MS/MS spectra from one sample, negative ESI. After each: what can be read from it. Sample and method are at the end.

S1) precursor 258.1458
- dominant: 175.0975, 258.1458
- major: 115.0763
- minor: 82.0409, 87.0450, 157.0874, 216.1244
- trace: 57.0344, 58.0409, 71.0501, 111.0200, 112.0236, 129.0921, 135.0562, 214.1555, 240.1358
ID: Ion C11H20N3O4-, likely [M-H]- of C11H21N3O4; structure open. Estimated probability 0.72. Collision energy 27.5.
Fragment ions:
m/z 57.0344 C3H5O-
m/z 82.0409 C3H4N3-
m/z 87.0450 C4H7O2-
m/z 115.0763 C6H11O2-
m/z 129.0921 C7H13O2-
m/z 135.0562 C7H7N2O-
m/z 157.0874 C8H13O3-
m/z 175.0975 C8H15O4- loss of C3H5N3
m/z 216.1244 C10H18NO4- loss of CH2N2
m/z 258.1458 precursor

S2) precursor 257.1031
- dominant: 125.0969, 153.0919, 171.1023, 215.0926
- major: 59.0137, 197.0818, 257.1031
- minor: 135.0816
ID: The ion is C12H17O6-. Estimated probability 1.00. Collision energy 27.5.
Fragment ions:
m/z 59.0137 C2H3O2-
m/z 125.0969 C8H13O-
m/z 135.0816 C9H11O-
m/z 153.0919 C9H13O2-
m/z 171.1023 C9H15O3- loss of C3H2O3
m/z 197.0818 C10H13O4- loss of C2H4O2
m/z 215.0926 C10H15O5- loss of C2H2O
m/z 257.1031 precursor

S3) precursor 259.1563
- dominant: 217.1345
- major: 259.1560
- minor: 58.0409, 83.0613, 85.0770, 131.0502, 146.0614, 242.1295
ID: Ion C14H19N4O-, likely [M-H]- of C14H20N4O; structure open. Estimated probability 0.81. Collision energy 27.5.
Fragment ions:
m/z 83.0613 C4H7N2-
m/z 85.0770 C4H9N2-
m/z 131.0502 C9H7O-
m/z 146.0614 C9H8NO-
m/z 217.1345 C13H17N2O- loss of CH2N2
m/z 242.1295 C14H16N3O- loss of NH3
m/z 259.1560 precursor
Ranked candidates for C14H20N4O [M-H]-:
0.16 N-[4-(diaminomethylideneamino)butyl]-3-phenylprop-2-enamide, N=C(N)NCCCCNC(=O)C=Cc1ccccc1 (in silico)
0.84 something else

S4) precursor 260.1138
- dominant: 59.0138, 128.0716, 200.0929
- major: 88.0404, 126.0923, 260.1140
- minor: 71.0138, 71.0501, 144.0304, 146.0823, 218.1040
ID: The ion is C11H18NO6-. Likely class: Carboxylic acids and derivatives. Estimated probability 1.00. Collision energy 27.5.
Fragment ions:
m/z 59.0138 C2H3O2-
m/z 71.0138 C3H3O2-
m/z 71.0501 C4H7O-
m/z 88.0404 C3H6NO2-
m/z 126.0923 C7H12NO-
m/z 128.0716 C6H10NO2-
m/z 144.0304 C5H6NO4-
m/z 146.0823 C6H12NO3-
m/z 200.0929 C9H14NO4- loss of C2H4O2
m/z 218.1040 C9H16NO5- loss of C2H2O
m/z 260.1140 precursor

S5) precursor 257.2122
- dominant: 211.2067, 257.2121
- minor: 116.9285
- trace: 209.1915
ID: The ion is C15H29O3-. Likely class: Fatty Acyls. Estimated probability 1.00. Collision energy 27.5.
Fragment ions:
m/z 211.2067 C14H27O- loss of CH2O2
m/z 257.2121 precursor

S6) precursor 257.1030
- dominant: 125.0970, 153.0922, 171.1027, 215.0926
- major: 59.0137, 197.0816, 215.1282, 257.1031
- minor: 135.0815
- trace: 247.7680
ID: The ion is C12H17O6-. Estimated probability 1.00. Collision energy 27.5.
Fragment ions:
m/z 59.0137 C2H3O2-
m/z 125.0970 C8H13O-
m/z 135.0815 C9H11O-
m/z 153.0922 C9H13O2-
m/z 171.1027 C9H15O3- loss of C3H2O3
m/z 197.0816 C10H13O4- loss of C2H4O2
m/z 215.0926 C10H15O5- loss of C2H2O
m/z 257.1031 precursor

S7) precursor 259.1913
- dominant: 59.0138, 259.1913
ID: Ion C14H27O4-, likely [M-H]- of C14H28O4; structure open. Estimated probability 0.92. Collision energy 27.5.
Fragment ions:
m/z 59.0138 C2H3O2-
m/z 259.1913 precursor
Ranked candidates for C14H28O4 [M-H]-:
0.17 3,14-dihydroxymyristic acid, O=C(O)CC(O)CCCCCCCCCCCO
0.07 Ipurolic acid, CCCC(O)CCCCCCCC(O)CC(=O)O
0.05 3,13-dihydroxymyristic acid, CC(O)CCCCCCCCCC(O)CC(=O)O
0.71 something else

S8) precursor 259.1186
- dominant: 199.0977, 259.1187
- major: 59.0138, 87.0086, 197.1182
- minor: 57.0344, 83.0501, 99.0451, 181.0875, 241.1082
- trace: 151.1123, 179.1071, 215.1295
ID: The ion is C12H19O6-. Likely class: Hydroxy acids and derivatives. Estimated probability 1.00. Collision energy 27.5.
Fragment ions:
m/z 57.0344 C3H5O-
m/z 59.0138 C2H3O2-
m/z 83.0501 C5H7O-
m/z 87.0086 C3H3O3-
m/z 99.0451 C5H7O2-
m/z 151.1123 C10H15O-
m/z 181.0875 C10H13O3- loss of C2H6O3
m/z 197.1182 C11H17O3- loss of CH2O3
m/z 199.0977 C10H15O4- loss of C2H4O2
m/z 241.1082 C12H17O5- loss of H2O
m/z 259.1187 precursor

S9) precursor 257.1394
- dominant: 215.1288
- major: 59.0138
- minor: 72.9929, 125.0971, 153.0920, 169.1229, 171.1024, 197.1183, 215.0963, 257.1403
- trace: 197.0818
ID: The ion is C13H21O5-. Estimated probability 1.00. Collision energy 27.5.
Fragment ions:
m/z 59.0138 C2H3O2-
m/z 72.9929 C2HO3-
m/z 125.0971 C8H13O-
m/z 153.0920 C9H13O2-
m/z 169.1229 C10H17O2- loss of C3H4O3
m/z 171.1024 C9H15O3- loss of C4H6O2
m/z 197.1183 C11H17O3- loss of C2H4O2
m/z 215.1288 C11H19O4- loss of C2H2O
m/z 257.1403 precursor

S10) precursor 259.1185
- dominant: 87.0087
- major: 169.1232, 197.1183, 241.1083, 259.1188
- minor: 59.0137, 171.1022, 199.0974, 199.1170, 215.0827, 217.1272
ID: The ion is C12H19O6-. Estimated probability 1.00. Collision energy 27.5.
Fragment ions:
m/z 59.0137 C2H3O2-
m/z 87.0087 C3H3O3-
m/z 169.1232 C10H17O2- loss of C2H2O4
m/z 171.1022 C9H15O3- loss of C3H4O3
m/z 197.1183 C11H17O3- loss of CH2O3
m/z 199.0974 C10H15O4- loss of C2H4O2
m/z 241.1083 C12H17O5- loss of H2O
m/z 259.1188 precursor

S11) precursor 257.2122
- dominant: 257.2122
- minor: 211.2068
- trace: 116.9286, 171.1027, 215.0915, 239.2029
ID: The ion is C15H29O3-. Likely class: Fatty Acyls. Estimated probability 1.00. Collision energy 27.5.
Fragment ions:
m/z 171.1027 C9H15O3- loss of C6H14
m/z 211.2068 C14H27O- loss of CH2O2
m/z 239.2029 C15H27O2- loss of H2O
m/z 257.2122 precursor

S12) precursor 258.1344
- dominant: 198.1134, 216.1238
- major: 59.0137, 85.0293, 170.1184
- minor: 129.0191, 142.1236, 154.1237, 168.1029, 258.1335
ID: Best ion formula, uncertain: C12H20NO5-. Estimated probability 0.79. Collision energy 27.5.
Fragment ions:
m/z 59.0137 C2H3O2-
m/z 85.0293 C4H5O2-
m/z 129.0191 C5H5O4-
m/z 142.1236 C8H16NO-
m/z 154.1237 C9H16NO-
m/z 168.1029 C9H14NO2- loss of C3H6O3
m/z 170.1184 C9H16NO2- loss of C3H4O3
m/z 198.1134 C10H16NO3- loss of C2H4O2
m/z 216.1238 C10H18NO4- loss of C2H2O
m/z 258.1335 precursor

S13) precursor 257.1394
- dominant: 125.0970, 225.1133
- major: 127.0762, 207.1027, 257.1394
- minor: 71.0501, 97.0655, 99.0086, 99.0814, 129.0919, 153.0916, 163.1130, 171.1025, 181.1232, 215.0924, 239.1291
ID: Ion C13H21O5-, likely [M-H]- of C13H22O5; structure open. Likely class: Keto acids and derivatives. Estimated probability 0.97. Collision energy 27.5.
Fragment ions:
m/z 71.0501 C4H7O-
m/z 97.0655 C6H9O-
m/z 99.0086 C4H3O3-
m/z 99.0814 C6H11O-
m/z 125.0970 C8H13O-
m/z 127.0762 C7H11O2-
m/z 129.0919 C7H13O2-
m/z 153.0916 C9H13O2-
m/z 163.1130 C11H15O- loss of C2H6O4
m/z 171.1025 C9H15O3- loss of C4H6O2
m/z 181.1232 C11H17O2- loss of C2H4O3
m/z 207.1027 C12H15O3- loss of CH6O2
m/z 215.0924 C10H15O5- loss of C3H6
m/z 225.1133 C12H17O4- loss of CH4O
m/z 239.1291 C13H19O4- loss of H2O
m/z 257.1394 precursor
Ranked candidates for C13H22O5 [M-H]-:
0.19 COC(=O)CCCCCCCC(=O)CCC(=O)O (in silico)
0.81 something else

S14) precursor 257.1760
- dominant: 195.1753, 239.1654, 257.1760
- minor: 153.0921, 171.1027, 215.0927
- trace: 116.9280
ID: The ion is C14H25O4-. Likely class: Fatty Acyls. Estimated probability 1.00. Collision energy 27.5.
Fragment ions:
m/z 153.0921 C9H13O2-
m/z 171.1027 C9H15O3- loss of C5H10O
m/z 195.1753 C13H23O- loss of CH2O3
m/z 239.1654 C14H23O3- loss of H2O
m/z 257.1760 precursor

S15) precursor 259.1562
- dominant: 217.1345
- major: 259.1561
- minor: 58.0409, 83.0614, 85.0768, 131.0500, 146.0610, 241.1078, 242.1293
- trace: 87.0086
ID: Ion C14H19N4O-, likely [M-H]- of C14H20N4O; structure open. Estimated probability 0.81. Collision energy 27.5.
Fragment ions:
m/z 83.0614 C4H7N2-
m/z 85.0768 C4H9N2-
m/z 131.0500 C9H7O-
m/z 146.0610 C9H8NO-
m/z 217.1345 C13H17N2O- loss of CH2N2
m/z 242.1293 C14H16N3O- loss of NH3
m/z 259.1561 precursor
Ranked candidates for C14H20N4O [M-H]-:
0.16 N-[4-(diaminomethylideneamino)butyl]-3-phenylprop-2-enamide, N=C(N)NCCCCNC(=O)C=Cc1ccccc1 (in silico)
0.84 something else

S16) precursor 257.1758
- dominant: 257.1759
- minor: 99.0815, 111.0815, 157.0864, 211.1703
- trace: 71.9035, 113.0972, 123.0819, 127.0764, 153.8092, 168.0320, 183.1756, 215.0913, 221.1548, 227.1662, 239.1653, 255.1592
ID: The ion is C14H25O4-. Estimated probability 0.99. Collision energy 27.5.
Fragment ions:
m/z 99.0815 C6H11O-
m/z 111.0815 C7H11O-
m/z 113.0972 C7H13O-
m/z 123.0819 C8H11O-
m/z 127.0764 C7H11O2-
m/z 157.0864 C8H13O3-
m/z 183.1756 C12H23O- loss of C2H2O3
m/z 211.1703 C13H23O2- loss of CH2O2
m/z 221.1548 C14H21O2- loss of 2 H2O
m/z 227.1662 C13H23O3- loss of CH2O
m/z 239.1653 C14H23O3- loss of H2O
m/z 257.1759 precursor

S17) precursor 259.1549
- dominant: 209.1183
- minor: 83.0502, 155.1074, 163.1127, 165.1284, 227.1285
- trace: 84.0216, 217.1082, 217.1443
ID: Ion C13H23O5-, likely [M-H]- of C13H24O5; structure open. Estimated probability 0.98. Collision energy 27.5.
Fragment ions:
m/z 83.0502 C5H7O-
m/z 155.1074 C9H15O2-
m/z 163.1127 C11H15O- loss of C2H8O4
m/z 165.1284 C11H17O- loss of C2H6O4
m/z 209.1183 C12H17O3- loss of CH6O2
m/z 227.1285 C12H19O4- loss of CH4O

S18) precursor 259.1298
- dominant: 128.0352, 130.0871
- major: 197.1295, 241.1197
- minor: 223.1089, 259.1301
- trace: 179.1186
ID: The ion is C11H19N2O5-. Likely class: Carboxylic acids and derivatives. Estimated probability 1.00. Collision energy 27.5.
Fragment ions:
m/z 128.0352 C5H6NO3-
m/z 130.0871 C6H12NO2-
m/z 197.1295 C10H17N2O2- loss of CH2O3
m/z 223.1089 C11H15N2O3- loss of 2 H2O
m/z 241.1197 C11H17N2O4- loss of H2O
m/z 259.1301 precursor

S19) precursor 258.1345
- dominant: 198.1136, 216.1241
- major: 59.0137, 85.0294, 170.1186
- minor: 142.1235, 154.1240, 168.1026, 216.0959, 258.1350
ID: Best ion formula, uncertain: C12H20NO5-. Estimated probability 0.79. Collision energy 27.5.
Fragment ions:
m/z 59.0137 C2H3O2-
m/z 85.0294 C4H5O2-
m/z 142.1235 C8H16NO-
m/z 154.1240 C9H16NO-
m/z 168.1026 C9H14NO2- loss of C3H6O3
m/z 170.1186 C9H16NO2- loss of C3H4O3
m/z 198.1136 C10H16NO3- loss of C2H4O2
m/z 216.1241 C10H18NO4- loss of C2H2O
m/z 258.1350 precursor

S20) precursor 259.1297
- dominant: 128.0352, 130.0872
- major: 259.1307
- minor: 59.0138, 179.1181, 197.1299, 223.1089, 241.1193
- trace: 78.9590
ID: The ion is C11H19N2O5-. Likely class: Carboxylic acids and derivatives. Estimated probability 1.00. Collision energy 27.5.
Fragment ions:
m/z 59.0138 C2H3O2-
m/z 128.0352 C5H6NO3-
m/z 130.0872 C6H12NO2-
m/z 197.1299 C10H17N2O2- loss of CH2O3
m/z 223.1089 C11H15N2O3- loss of 2 H2O
m/z 241.1193 C11H17N2O4- loss of H2O
m/z 259.1307 precursor

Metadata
Species named by the depositors: Selaginella moellendorffii
Instrument: Q Exactive
Data set: Reference metabolome of Selaginella moellendorffii, several tissues, redundant spectra removed
